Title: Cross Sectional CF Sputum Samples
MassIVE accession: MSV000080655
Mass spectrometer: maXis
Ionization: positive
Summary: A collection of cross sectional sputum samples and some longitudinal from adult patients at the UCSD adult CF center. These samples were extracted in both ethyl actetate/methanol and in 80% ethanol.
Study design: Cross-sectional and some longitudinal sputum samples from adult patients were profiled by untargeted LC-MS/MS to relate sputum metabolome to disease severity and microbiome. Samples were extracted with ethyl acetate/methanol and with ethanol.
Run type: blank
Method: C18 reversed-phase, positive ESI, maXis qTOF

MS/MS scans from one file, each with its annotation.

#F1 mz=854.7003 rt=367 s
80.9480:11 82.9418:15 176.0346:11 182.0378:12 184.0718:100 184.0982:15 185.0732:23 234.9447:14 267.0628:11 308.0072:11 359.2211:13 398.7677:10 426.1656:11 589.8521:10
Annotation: Level 3: PC O-42:3 | C50H96NO7P | [M+H]+. Only the total of carbons and double bonds is known.
Peak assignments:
- 176.0346 C9H6NO3+
- 184.0718 C9H12O4+•
- 267.0628 C9H16O7P+

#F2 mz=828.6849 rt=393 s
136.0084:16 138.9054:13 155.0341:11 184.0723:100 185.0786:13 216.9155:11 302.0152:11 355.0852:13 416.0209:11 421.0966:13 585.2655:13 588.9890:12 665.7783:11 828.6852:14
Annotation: Lipid: PC O-40:2 (C48H94NO7P, [M+H]+). Only the total of carbons and double bonds is known.
Peak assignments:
- 155.0341 C7H7O4+
- 184.0723 C5H15NO4P+
- 828.6852 C48H95NO7P+ precursor

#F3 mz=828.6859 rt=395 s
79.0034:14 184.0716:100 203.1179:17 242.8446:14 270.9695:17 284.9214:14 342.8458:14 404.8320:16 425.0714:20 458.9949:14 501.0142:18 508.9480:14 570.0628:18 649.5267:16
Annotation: Level 3: PC O-40:2 | C48H94NO7P | [M+H]+.
Peak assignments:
- 79.0034 CH3O4+

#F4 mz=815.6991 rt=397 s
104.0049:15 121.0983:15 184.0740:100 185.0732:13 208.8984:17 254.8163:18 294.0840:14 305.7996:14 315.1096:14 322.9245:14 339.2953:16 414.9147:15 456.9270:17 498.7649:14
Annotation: SM 42:1;O2, C47H95N2O6P, [M+H]+; sphingomyelin by its class-specific fragments.
Peak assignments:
- 121.0983 C4H13N2O2+
- 184.0740 C5H15NO4P+
